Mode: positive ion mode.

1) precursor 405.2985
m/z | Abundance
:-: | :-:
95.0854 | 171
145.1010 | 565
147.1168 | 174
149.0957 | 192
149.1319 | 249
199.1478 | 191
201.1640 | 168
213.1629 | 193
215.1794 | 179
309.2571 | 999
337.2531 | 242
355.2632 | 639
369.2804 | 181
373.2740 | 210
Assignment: [M+H]+ of methyl (3alpha)-3-hydroxy-12-oxocholan-24-oate (C25H40O4); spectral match. COC(=O)CCC(C)C1CCC2C3CCC4CC(O)CCC4(C)C3CC(=O)C12C. (Lipids and lipid-like molecules / Steroids and steroid derivatives). Retention 384 s.
Peak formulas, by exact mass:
- 95.0854 = C7H11+
- 145.1010 = C11H13+
- 147.1168 = C11H15+
- 149.1319 = C11H17+
- 199.1478 = C15H19+
- 201.1640 = C15H21+
- 213.1629 = C16H21+
- 215.1794 = C16H23+
- 309.2571 = C23H33+ (loss of C2H8O4)
- 337.2531 = C24H33O+ (loss of CH8O3)
- 355.2632 = C24H35O2+ (loss of CH6O2)
- 373.2740 = C24H37O3+ (loss of CH4O)

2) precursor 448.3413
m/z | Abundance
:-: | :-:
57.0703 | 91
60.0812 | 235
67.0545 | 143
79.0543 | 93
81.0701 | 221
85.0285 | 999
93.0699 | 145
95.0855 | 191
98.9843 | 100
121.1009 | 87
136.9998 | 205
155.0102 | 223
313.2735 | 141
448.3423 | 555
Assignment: The ion is C27H46NO4+. Class: Fatty Acyls. Retention 384 s.
Peak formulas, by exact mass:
- 57.0703 = C4H9+
- 60.0812 = C3H10N+
- 67.0545 = C5H7+
- 79.0543 = C6H7+
- 81.0701 = C6H9+
- 85.0285 = C4H5O2+
- 93.0699 = C7H9+
- 95.0855 = C7H11+
- 121.1009 = C9H13+
- 313.2735 = C19H37O3+
- 448.3423 = C27H46NO4+ precursor

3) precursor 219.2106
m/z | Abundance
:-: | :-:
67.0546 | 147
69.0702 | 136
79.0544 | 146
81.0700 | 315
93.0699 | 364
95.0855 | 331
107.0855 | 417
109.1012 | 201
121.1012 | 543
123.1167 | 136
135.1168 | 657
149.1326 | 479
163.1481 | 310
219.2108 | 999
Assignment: The ion is C16H27+. Retention 384 s.
Peak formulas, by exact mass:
- 67.0546 = C5H7+
- 69.0702 = C5H9+
- 79.0544 = C6H7+
- 81.0700 = C6H9+
- 93.0699 = C7H9+
- 95.0855 = C7H11+
- 107.0855 = C8H11+
- 109.1012 = C8H13+
- 121.1012 = C9H13+ (loss of C7H14)
- 123.1167 = C9H15+ (loss of C7H12)
- 135.1168 = C10H15+ (loss of C6H12)
- 149.1326 = C11H17+ (loss of C5H10)
- 163.1481 = C12H19+ (loss of C4H8)
- 219.2108 = C16H27+ precursor

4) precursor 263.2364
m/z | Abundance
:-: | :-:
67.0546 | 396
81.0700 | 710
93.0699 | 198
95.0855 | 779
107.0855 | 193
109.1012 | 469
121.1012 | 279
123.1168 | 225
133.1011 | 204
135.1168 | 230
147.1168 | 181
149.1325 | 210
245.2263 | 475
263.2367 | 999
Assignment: The ion is C18H31O+. Class: Fatty Acyls. Retention 385 s.
Peak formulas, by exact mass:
- 67.0546 = C5H7+
- 81.0700 = C6H9+
- 93.0699 = C7H9+
- 95.0855 = C7H11+
- 107.0855 = C8H11+
- 109.1012 = C8H13+
- 121.1012 = C9H13+
- 123.1168 = C9H15+
- 133.1011 = C10H13+
- 135.1168 = C10H15+
- 147.1168 = C11H15+
- 149.1325 = C11H17+
- 245.2263 = C18H29+ (loss of H2O)
- 263.2367 = C18H31O+ precursor

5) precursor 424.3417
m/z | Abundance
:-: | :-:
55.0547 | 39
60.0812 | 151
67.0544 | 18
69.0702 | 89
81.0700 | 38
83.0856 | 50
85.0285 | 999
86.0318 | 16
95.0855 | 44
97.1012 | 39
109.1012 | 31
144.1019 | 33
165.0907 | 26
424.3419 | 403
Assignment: The ion is C25H46NO4+. Class: Fatty Acyls. Retention 385 s.
Peak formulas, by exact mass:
- 60.0812 = C3H10N+
- 69.0702 = C5H9+
- 83.0856 = C6H11+
- 85.0285 = C4H5O2+
- 95.0855 = C7H11+
- 424.3419 = C25H46NO4+ precursor

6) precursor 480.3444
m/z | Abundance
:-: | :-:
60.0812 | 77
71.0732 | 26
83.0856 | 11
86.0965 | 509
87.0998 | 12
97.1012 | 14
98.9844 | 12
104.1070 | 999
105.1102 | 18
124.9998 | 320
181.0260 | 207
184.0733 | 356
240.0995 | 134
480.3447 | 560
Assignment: The ion is C24H51NO6P+. Class: Glycerophospholipids. Retention 386 s.
Peak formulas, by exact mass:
- 60.0812 = C3H10N+
- 86.0965 = C5H12N+
- 104.1070 = C5H14NO+
- 124.9998 = C2H6O4P+
- 181.0260 = C5H10O5P+
- 184.0733 = C5H15NO4P+
- 240.0995 = C8H19NO5P+
- 480.3447 = C24H51NO6P+ precursor

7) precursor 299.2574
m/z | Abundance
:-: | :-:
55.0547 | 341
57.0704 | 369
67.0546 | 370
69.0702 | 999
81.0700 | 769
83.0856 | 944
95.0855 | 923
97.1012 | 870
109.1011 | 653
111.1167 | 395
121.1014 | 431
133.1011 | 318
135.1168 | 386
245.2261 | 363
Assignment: The ion is C18H35O3+. Retention 387 s.
Peak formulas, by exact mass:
- 55.0547 = C4H7+
- 57.0704 = C4H9+
- 67.0546 = C5H7+
- 69.0702 = C5H9+
- 81.0700 = C6H9+
- 83.0856 = C6H11+
- 95.0855 = C7H11+
- 97.1012 = C7H13+
- 109.1011 = C8H13+
- 111.1167 = C8H15+
- 121.1014 = C9H13+
- 133.1011 = C10H13+
- 135.1168 = C10H15+
- 245.2261 = C18H29+ (loss of 3 H2O)

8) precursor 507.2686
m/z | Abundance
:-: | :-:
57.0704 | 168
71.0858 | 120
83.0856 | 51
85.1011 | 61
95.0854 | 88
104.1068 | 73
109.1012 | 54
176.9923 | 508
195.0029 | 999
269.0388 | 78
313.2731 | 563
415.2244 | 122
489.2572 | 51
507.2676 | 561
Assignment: [M+Na]+ of LPG 16:0, C22H45O9P. Retention 387 s.
Peak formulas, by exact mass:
- 57.0704 = C4H9+
- 71.0858 = C5H11+
- 83.0856 = C6H11+
- 85.1011 = C6H13+
- 95.0854 = C7H11+
- 109.1012 = C8H13+
- 176.9923 = C3H7NaO5P+
- 195.0029 = C3H9NaO6P+
- 313.2731 = C19H37O3+
- 415.2244 = C21H36O6P+ (loss of CH9NaO3)
- 489.2572 = C22H43NaO8P+ (loss of H2O)
- 507.2676 = C22H45NaO9P+ precursor

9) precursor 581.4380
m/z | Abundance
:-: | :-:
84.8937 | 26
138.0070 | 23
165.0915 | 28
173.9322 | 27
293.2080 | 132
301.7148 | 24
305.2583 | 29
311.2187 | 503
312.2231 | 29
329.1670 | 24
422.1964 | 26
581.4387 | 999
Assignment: Ion C32H62NaO7+, likely [M+Na]+ of C32H62O7; structure open. Retention 390 s.
Peak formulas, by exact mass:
- 165.0915 = C10H13O2+
- 293.2080 = C16H30NaO3+
- 311.2187 = C16H32NaO4+
- 581.4387 = C32H62NaO7+ precursor

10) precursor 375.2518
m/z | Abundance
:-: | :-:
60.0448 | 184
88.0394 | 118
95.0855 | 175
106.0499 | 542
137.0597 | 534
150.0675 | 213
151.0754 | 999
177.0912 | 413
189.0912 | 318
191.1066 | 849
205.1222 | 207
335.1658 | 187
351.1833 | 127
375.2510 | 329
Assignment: Ion C23H35O4+, likely [M+H]+ of C23H34O4; structure open. Retention 391 s.
Peak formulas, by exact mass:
- 95.0855 = C7H11+
- 137.0597 = C8H9O2+
- 150.0675 = C9H10O2+•
- 151.0754 = C9H11O2+
- 177.0912 = C11H13O2+
- 189.0912 = C12H13O2+
- 191.1066 = C12H15O2+
- 205.1222 = C13H17O2+
- 375.2510 = C23H35O4+ precursor
Candidates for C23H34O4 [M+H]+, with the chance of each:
- CC(=CCCC1(C)CCc2cc(O)c(C)c(C)c2O1)CCCC(C)C(=O)O: 0.31
- COc1cc(C)c2c(c1)CCC(C)(CCCC(C)CC=CC(C)C(=O)O)O2 (in silico): 0.03
- other: 0.66

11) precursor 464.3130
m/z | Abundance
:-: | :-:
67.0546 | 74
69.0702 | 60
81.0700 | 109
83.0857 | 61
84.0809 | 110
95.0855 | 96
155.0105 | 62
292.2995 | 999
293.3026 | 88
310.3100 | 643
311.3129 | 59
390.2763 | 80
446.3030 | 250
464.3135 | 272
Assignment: Ion C23H47NO6P+, likely [M+H]+ of C23H46NO6P; structure open. Class: Glycerophospholipids. Retention 392 s.
Peak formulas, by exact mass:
- 67.0546 = C5H7+
- 69.0702 = C5H9+
- 81.0700 = C6H9+
- 83.0857 = C6H11+
- 84.0809 = C5H10N+
- 95.0855 = C7H11+
- 155.0105 = C3H8O5P+
- 292.2995 = C20H38N+
- 310.3100 = C20H40NO+
- 390.2763 = C20H41NO4P+ (loss of C3H6O2)
- 446.3030 = C23H45NO5P+ (loss of H2O)
- 464.3135 = C23H47NO6P+ precursor
Candidates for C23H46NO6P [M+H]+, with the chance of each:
- CCCCCC=CCC=CCCCCCCCCNCCOP(=O)(O)OCC(O)CO (in silico): 0.13
- other: 0.87

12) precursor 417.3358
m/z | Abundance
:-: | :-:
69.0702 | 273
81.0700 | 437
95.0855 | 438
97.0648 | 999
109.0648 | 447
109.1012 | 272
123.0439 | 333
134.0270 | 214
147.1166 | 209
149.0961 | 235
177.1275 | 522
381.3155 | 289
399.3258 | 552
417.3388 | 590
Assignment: The ion is C27H45O3+. Class: Steroids and steroid derivatives. Retention 392 s.
Peak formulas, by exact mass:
- 69.0702 = C5H9+
- 81.0700 = C6H9+
- 95.0855 = C7H11+
- 97.0648 = C6H9O+
- 109.0648 = C7H9O+
- 109.1012 = C8H13+
- 123.0439 = C7H7O2+
- 147.1166 = C11H15+
- 149.0961 = C10H13O+
- 177.1275 = C12H17O+
- 381.3155 = C27H41O+ (loss of 2 H2O)
- 399.3258 = C27H43O2+ (loss of H2O)
- 417.3388 = C27H45O3+ precursor

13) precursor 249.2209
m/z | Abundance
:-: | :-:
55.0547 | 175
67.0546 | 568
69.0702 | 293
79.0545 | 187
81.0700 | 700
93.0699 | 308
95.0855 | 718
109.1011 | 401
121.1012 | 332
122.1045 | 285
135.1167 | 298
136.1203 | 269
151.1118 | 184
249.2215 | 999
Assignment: The ion is C17H29O+. Retention 393 s.
Peak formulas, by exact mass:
- 55.0547 = C4H7+
- 67.0546 = C5H7+
- 69.0702 = C5H9+
- 79.0545 = C6H7+
- 81.0700 = C6H9+
- 93.0699 = C7H9+
- 95.0855 = C7H11+
- 109.1011 = C8H13+
- 121.1012 = C9H13+
- 135.1167 = C10H15+
- 151.1118 = C10H15O+ (loss of C7H14)
- 249.2215 = C17H29O+ precursor

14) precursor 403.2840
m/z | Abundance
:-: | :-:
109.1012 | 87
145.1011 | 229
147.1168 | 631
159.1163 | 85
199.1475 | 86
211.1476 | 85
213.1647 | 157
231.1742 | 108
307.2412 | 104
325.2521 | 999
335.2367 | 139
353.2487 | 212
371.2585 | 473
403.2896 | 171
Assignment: Ion C25H39O4+, likely [M+H]+ of C25H38O4; structure open. Class: Steroids and steroid derivatives. Retention 393 s.
Peak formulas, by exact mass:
- 109.1012 = C8H13+
- 145.1011 = C11H13+
- 147.1168 = C11H15+
- 159.1163 = C12H15+
- 199.1475 = C15H19+
- 211.1476 = C16H19+
- 213.1647 = C16H21+
- 231.1742 = C16H23O+
- 307.2412 = C23H31+ (loss of C2H8O4)
- 325.2521 = C23H33O+ (loss of C2H6O3)
- 335.2367 = C24H31O+ (loss of CH8O3)
- 353.2487 = C24H33O2+ (loss of CH6O2)
- 371.2585 = C24H35O3+ (loss of CH4O)
Candidates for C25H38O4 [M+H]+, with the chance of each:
- COC(=O)CCC(C)C1CCC2C3CCC4CC(=O)CCC4(C)C3CC(=O)C12C: 0.27
- COC(=O)CCC(C)C1CCC2C3CCC4CC5CCC4(C)C3(O5)C(=O)CC12C: 0.05
- COC(=O)CCC(C)C1CCC2C3C(=O)CC4CCCCC4(C)C3C(=O)CC12C: 0.03
- other: 0.65

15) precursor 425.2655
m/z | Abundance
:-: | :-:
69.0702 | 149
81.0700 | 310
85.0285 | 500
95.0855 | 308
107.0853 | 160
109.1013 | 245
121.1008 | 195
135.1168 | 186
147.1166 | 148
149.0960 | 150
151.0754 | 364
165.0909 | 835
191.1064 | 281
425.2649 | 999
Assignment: Ion C25H38NaO4+, likely [M+Na]+ of C25H38O4; structure open. Class: Steroids and steroid derivatives. Another ion of the same compound would help confirm this. Retention 394 s.
Peak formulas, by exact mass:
- 69.0702 = C5H9+
- 81.0700 = C6H9+
- 85.0285 = C4H5O2+
- 95.0855 = C7H11+
- 107.0853 = C8H11+
- 109.1013 = C8H13+
- 121.1008 = C9H13+
- 135.1168 = C10H15+
- 147.1166 = C11H15+
- 149.0960 = C10H13O+
- 151.0754 = C9H11O2+
- 165.0909 = C10H13O2+
- 191.1064 = C12H15O2+
- 425.2649 = C25H38NaO4+ precursor

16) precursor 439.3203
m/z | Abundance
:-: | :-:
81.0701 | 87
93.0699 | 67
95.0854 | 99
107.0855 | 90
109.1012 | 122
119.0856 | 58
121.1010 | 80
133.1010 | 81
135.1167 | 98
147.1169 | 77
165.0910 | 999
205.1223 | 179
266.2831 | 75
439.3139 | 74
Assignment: The ion is C29H43O3+. Class: Prenol lipids. Retention 395 s.
Peak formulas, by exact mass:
- 81.0701 = C6H9+
- 93.0699 = C7H9+
- 95.0854 = C7H11+
- 107.0855 = C8H11+
- 109.1012 = C8H13+
- 119.0856 = C9H11+
- 121.1010 = C9H13+
- 133.1010 = C10H13+
- 135.1167 = C10H15+
- 147.1169 = C11H15+
- 165.0910 = C10H13O2+
- 205.1223 = C13H17O2+
Candidates, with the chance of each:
- CC(=CCCC(C)=CCCC1(C)CCc2c(C)c(O)c(C)c(C)c2O1)CCC=C(CO)CO as [M+H-H2O]+: 0.15
- CC(=CCCC(C)=CCCC1(C)CCc2c(C)c(O)c(C)c(C)c2O1)CCC=C1COC1 as [M+H]+: 0.04
- CC(=CCCC(C)=CCCC(C)(O)CCc1c(C)c(O)c(C)c(C)c1O)CCC=C1COC1 as [M+H-H2O]+: 0.04
- other: 0.77

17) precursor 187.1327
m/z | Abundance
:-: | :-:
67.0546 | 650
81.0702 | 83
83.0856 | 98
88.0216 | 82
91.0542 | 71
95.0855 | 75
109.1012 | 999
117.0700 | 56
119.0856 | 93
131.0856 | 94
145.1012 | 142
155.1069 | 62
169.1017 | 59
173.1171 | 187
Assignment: Ion C10H19O3+, likely [M+H]+ of C10H18O3; structure open. Retention 395 s.
Peak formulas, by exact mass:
- 67.0546 = C5H7+
- 81.0702 = C6H9+
- 83.0856 = C6H11+
- 91.0542 = C7H7+ (loss of C3H12O3)
- 95.0855 = C7H11+ (loss of C3H8O3)
- 109.1012 = C8H13+ (loss of C2H6O3)
- 117.0700 = C9H9+ (loss of CH10O3)
- 119.0856 = C9H11+ (loss of CH8O3)
- 155.1069 = C9H15O2+ (loss of CH4O)
- 173.1171 = C9H17O3+ (loss of CH2)
Candidates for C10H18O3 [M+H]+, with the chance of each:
- Methyl 9-oxononanoate, COC(=O)CCCCCCCC=O: 0.33
- other: 0.67

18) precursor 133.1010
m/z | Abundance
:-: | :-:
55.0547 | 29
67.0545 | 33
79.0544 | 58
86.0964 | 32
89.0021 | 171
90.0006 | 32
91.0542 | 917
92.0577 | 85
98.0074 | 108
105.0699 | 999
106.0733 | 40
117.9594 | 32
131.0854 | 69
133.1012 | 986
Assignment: The ion is C10H13+. Retention 395 s.
Peak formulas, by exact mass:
- 79.0544 = C6H7+ (loss of C4H6)
- 91.0542 = C7H7+ (loss of C3H6)
- 105.0699 = C8H9+ (loss of C2H4)
- 133.1012 = C10H13+ precursor

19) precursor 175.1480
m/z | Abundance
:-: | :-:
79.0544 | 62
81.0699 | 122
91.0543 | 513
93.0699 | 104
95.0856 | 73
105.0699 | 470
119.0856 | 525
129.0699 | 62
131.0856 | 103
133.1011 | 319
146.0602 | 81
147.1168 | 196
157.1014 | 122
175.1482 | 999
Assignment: The ion is C13H19+. Retention 396 s.
Peak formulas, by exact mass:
- 79.0544 = C6H7+ (loss of C7H12)
- 81.0699 = C6H9+ (loss of C7H10)
- 91.0543 = C7H7+ (loss of C6H12)
- 93.0699 = C7H9+ (loss of C6H10)
- 95.0856 = C7H11+ (loss of C6H8)
- 105.0699 = C8H9+ (loss of C5H10)
- 119.0856 = C9H11+ (loss of C4H8)
- 131.0856 = C10H11+ (loss of C3H8)
- 133.1011 = C10H13+ (loss of C3H6)
- 147.1168 = C11H15+ (loss of C2H4)
- 175.1482 = C13H19+ precursor

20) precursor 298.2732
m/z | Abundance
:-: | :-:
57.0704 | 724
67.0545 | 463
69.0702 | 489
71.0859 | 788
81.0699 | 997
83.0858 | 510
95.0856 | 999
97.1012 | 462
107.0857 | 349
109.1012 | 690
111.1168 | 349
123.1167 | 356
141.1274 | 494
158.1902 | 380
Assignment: The ion is C18H36NO2+. Retention 397 s.
Peak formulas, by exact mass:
- 57.0704 = C4H9+
- 67.0545 = C5H7+
- 69.0702 = C5H9+
- 71.0859 = C5H11+
- 81.0699 = C6H9+
- 83.0858 = C6H11+
- 95.0856 = C7H11+
- 97.1012 = C7H13+
- 107.0857 = C8H11+
- 109.1012 = C8H13+
- 111.1168 = C8H15+
- 123.1167 = C9H15+
- 141.1274 = C9H17O+
- 158.1902 = C10H24N+

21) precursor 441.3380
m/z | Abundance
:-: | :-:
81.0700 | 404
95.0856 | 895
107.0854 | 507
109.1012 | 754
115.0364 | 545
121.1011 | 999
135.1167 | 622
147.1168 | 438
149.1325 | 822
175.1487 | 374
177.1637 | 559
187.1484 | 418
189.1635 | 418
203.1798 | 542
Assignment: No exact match. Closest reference: Obeticholic acid, CCC1C(O)C2C3CCC(C(C)CCC(=O)O)C3(C)CCC2C2(C)CCC(O)CC12 ([M+H-2H2O]+ 385.3101), shifted by +56.0262 (+C3H4O). Ion formula C29H45O3+. The scaffold is a hypothesis. Retention 397 s.
Peak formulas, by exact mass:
- 81.0700 = C6H9+
- 95.0856 = C7H11+
- 107.0854 = C8H11+
- 109.1012 = C8H13+
- 121.1011 = C9H13+
- 135.1167 = C10H15+
- 147.1168 = C11H15+
- 149.1325 = C11H17+
- 175.1487 = C13H19+
- 177.1637 = C13H21+
- 187.1484 = C14H19+
- 189.1635 = C14H21+
- 203.1798 = C15H23+

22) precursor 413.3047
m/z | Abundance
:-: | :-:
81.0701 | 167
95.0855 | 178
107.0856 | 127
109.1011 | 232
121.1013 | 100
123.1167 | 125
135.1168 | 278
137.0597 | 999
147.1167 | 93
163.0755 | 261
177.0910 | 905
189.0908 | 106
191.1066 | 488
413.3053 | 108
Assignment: The ion is C27H41O3+. Class: Prenol lipids. Retention 397 s.
Peak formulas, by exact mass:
- 81.0701 = C6H9+
- 95.0855 = C7H11+
- 107.0856 = C8H11+
- 109.1011 = C8H13+
- 121.1013 = C9H13+
- 123.1167 = C9H15+
- 135.1168 = C10H15+
- 137.0597 = C8H9O2+
- 147.1167 = C11H15+
- 163.0755 = C10H11O2+
- 177.0910 = C11H13O2+
- 189.0908 = C12H13O2+
- 191.1066 = C12H15O2+
- 413.3053 = C27H41O3+ precursor
Candidates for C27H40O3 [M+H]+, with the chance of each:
- CC(=CCCC1(C)CCc2cc(O)cc(C)c2O1)CCC=C(C)CCC(=O)C(C)C: 0.18
- CC(=CCCC1(C)CCc2cc(O)cc(C)c2O1)CCCC(C)C(=O)C=CC(C)C: 0.09
- CC(C)=CC(O)CC(C)=CCCC(C)=CCCC1(C)CCc2cc(O)cc(C)c2O1: 0.06
- CC(=CCCC1(C)CCc2cc(O)cc(C)c2O1)CCC=C(C)CCC1OC1(C)C: 0.05
- CC(=CCCC(C)=CCCC(C)=CCCC1(C)CCc2cc(O)cc(C)c2O1)CO: 0.03
- other: 0.59

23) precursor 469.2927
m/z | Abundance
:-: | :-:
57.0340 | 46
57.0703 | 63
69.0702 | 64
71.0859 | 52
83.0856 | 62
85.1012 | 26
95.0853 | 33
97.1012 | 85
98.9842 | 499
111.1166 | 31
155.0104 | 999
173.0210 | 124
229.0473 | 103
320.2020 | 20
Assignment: [M+H]+ of LPG O-16:1, C22H45O8P. Retention 397 s.
Peak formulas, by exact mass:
- 57.0340 = C3H5O+
- 57.0703 = C4H9+
- 69.0702 = C5H9+
- 71.0859 = C5H11+
- 83.0856 = C6H11+
- 97.1012 = C7H13+
- 98.9842 = H4O4P+
- 155.0104 = C3H8O5P+
- 173.0210 = C3H10O6P+
- 229.0473 = C6H14O7P+

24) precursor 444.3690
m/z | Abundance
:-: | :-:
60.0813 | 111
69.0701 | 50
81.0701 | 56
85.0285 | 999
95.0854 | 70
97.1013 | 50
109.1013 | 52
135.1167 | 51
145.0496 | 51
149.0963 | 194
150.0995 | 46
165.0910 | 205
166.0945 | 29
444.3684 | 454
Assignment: Level 3: CAR 18:0;O | C25H49NO5 | [M+H]+. Only the carbons, unsaturation and extra oxygens of the chain are known. Retention 397 s.
Peak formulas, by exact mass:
- 60.0813 = C3H10N+
- 69.0701 = C5H9+
- 81.0701 = C6H9+
- 85.0285 = C4H5O2+
- 95.0854 = C7H11+
- 97.1013 = C7H13+
- 109.1013 = C8H13+
- 135.1167 = C10H15+
- 145.0496 = C6H9O4+
- 149.0963 = C10H13O+
- 165.0910 = C10H13O2+
- 444.3684 = C25H50NO5+ precursor

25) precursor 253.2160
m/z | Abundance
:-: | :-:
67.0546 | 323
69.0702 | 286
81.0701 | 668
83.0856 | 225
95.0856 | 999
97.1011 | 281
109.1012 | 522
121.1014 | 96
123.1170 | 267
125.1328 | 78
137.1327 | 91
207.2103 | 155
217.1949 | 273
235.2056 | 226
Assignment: The ion is C16H29O2+. Class: Fatty Acyls. Retention 399 s.
Peak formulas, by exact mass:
- 67.0546 = C5H7+
- 69.0702 = C5H9+
- 81.0701 = C6H9+
- 83.0856 = C6H11+
- 95.0856 = C7H11+
- 97.1011 = C7H13+
- 109.1012 = C8H13+
- 121.1014 = C9H13+
- 123.1170 = C9H15+
- 125.1328 = C9H17+
- 137.1327 = C10H17+
- 207.2103 = C15H27+ (loss of CH2O2)
- 217.1949 = C16H25+ (loss of 2 H2O)
- 235.2056 = C16H27O+ (loss of H2O)

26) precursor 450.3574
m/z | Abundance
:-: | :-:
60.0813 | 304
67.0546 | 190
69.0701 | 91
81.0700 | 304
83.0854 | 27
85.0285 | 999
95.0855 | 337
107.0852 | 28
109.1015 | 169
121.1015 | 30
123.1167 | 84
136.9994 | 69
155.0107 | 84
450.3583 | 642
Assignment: The ion is C27H48NO4+. Class: Fatty Acyls. Retention 400 s.
Peak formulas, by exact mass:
- 60.0813 = C3H10N+
- 67.0546 = C5H7+
- 69.0701 = C5H9+
- 81.0700 = C6H9+
- 85.0285 = C4H5O2+
- 95.0855 = C7H11+
- 109.1015 = C8H13+
- 123.1167 = C9H15+
- 450.3583 = C27H48NO4+ precursor

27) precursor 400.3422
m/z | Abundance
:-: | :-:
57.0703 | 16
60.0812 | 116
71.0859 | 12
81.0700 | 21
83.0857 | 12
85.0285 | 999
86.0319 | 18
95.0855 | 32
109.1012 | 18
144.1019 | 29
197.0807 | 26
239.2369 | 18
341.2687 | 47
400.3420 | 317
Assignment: The ion is C23H46NO4+. Class: Fatty Acyls. Retention 400 s.
Peak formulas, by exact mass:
- 60.0812 = C3H10N+
- 85.0285 = C4H5O2+
- 341.2687 = C20H37O4+ (loss of C3H9N)
- 400.3420 = C23H46NO4+ precursor

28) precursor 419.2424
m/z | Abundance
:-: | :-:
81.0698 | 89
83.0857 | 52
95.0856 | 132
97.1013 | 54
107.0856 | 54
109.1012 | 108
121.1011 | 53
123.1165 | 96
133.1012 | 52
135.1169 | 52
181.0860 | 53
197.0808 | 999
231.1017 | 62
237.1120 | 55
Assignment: The ion is C24H35O6+. Class: Prenol lipids. Retention 402 s.
Peak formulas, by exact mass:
- 81.0698 = C6H9+
- 83.0857 = C6H11+
- 95.0856 = C7H11+
- 97.1013 = C7H13+
- 107.0856 = C8H11+
- 109.1012 = C8H13+
- 121.1011 = C9H13+
- 123.1165 = C9H15+
- 133.1012 = C10H13+
- 135.1169 = C10H15+
- 181.0860 = C10H13O3+
- 197.0808 = C10H13O4+
- 231.1017 = C14H15O3+
- 237.1120 = C13H17O4+

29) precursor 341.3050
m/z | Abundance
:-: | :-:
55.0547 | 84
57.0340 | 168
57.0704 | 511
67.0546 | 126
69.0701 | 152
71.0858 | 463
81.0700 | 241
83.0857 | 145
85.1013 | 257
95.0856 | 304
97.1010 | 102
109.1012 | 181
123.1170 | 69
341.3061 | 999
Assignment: The ion is C21H41O3+. Class: Glycerolipids. Possibly formed in the source. Retention 402 s.
Peak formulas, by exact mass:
- 55.0547 = C4H7+
- 57.0340 = C3H5O+
- 57.0704 = C4H9+
- 67.0546 = C5H7+
- 69.0701 = C5H9+
- 71.0858 = C5H11+
- 81.0700 = C6H9+
- 83.0857 = C6H11+
- 85.1013 = C6H13+
- 95.0856 = C7H11+
- 97.1010 = C7H13+
- 109.1012 = C8H13+
- 123.1170 = C9H15+
- 341.3061 = C21H41O3+ precursor

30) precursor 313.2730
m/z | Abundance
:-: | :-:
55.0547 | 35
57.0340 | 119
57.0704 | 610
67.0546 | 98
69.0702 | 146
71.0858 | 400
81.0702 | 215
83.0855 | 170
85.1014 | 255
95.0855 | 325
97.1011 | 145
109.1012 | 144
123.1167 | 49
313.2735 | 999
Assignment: The ion is C19H37O3+. Class: Glycerolipids. Retention 404 s.
Peak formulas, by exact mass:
- 55.0547 = C4H7+
- 57.0340 = C3H5O+
- 57.0704 = C4H9+
- 67.0546 = C5H7+
- 69.0702 = C5H9+
- 71.0858 = C5H11+
- 81.0702 = C6H9+
- 83.0855 = C6H11+
- 85.1014 = C6H13+
- 95.0855 = C7H11+
- 97.1011 = C7H13+
- 109.1012 = C8H13+
- 123.1167 = C9H15+
- 313.2735 = C19H37O3+ precursor

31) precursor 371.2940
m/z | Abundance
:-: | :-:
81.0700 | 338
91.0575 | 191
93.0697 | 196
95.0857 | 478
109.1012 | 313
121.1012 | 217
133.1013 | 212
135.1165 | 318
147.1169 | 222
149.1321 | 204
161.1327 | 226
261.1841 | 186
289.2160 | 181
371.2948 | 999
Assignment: The ion is C25H39O2+. Class: Steroids and steroid derivatives. Retention 404 s.
Peak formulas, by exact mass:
- 81.0700 = C6H9+
- 93.0697 = C7H9+
- 95.0857 = C7H11+
- 109.1012 = C8H13+
- 121.1012 = C9H13+
- 133.1013 = C10H13+
- 135.1165 = C10H15+
- 147.1169 = C11H15+
- 149.1321 = C11H17+
- 161.1327 = C12H17+
- 261.1841 = C17H25O2+
- 289.2160 = C19H29O2+ (loss of C6H10)
- 371.2948 = C25H39O2+ precursor

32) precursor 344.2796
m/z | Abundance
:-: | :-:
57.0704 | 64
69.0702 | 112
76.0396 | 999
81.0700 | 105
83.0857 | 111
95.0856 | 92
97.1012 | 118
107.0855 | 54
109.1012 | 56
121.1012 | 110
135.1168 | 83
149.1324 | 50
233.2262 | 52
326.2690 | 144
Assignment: The ion is C19H38NO4+. Class: Carboxylic acids and derivatives. Retention 405 s.
Peak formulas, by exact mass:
- 57.0704 = C4H9+
- 69.0702 = C5H9+
- 76.0396 = C2H6NO2+
- 81.0700 = C6H9+
- 83.0857 = C6H11+
- 95.0856 = C7H11+
- 97.1012 = C7H13+
- 107.0855 = C8H11+
- 109.1012 = C8H13+
- 121.1012 = C9H13+
- 135.1168 = C10H15+
- 149.1324 = C11H17+
- 233.2262 = C17H29+
- 326.2690 = C19H36NO3+ (loss of H2O)

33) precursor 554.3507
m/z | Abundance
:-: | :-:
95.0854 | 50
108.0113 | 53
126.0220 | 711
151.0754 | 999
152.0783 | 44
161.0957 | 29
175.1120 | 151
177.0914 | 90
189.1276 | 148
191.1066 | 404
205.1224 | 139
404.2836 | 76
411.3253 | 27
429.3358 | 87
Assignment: Ion C30H52NO6S+, likely [M+H]+ of C30H51NO6S; structure open. Class: Prenol lipids. Retention 405 s.
Peak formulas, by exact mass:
- 95.0854 = C7H11+
- 108.0113 = C2H6NO2S+
- 126.0220 = C2H8NO3S+
- 151.0754 = C9H11O2+
- 175.1120 = C12H15O+
- 177.0914 = C11H13O2+
- 189.1276 = C13H17O+
- 191.1066 = C12H15O2+
- 205.1224 = C13H17O2+
- 404.2836 = C21H42NO4S+
- 429.3358 = C28H45O3+
Candidates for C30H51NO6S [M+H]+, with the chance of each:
- Cc1c(O)cc2c(c1C)OC(C)(CCCC(C)CCCC(C)CCCC(C)C(=O)NCCS(=O)(=O)O)CC2 (in silico): 0.20
- other: 0.80

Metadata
Species: Homo sapiens
Mass spectrometer: Q Exactive
Study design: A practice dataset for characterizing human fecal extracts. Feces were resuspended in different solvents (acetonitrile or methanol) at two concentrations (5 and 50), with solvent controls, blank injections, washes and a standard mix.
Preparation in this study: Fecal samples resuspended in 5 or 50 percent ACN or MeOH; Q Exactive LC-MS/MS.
Extract: 50% acetonitrile
Material: feces
Dataset: Fecal characterization test dataset
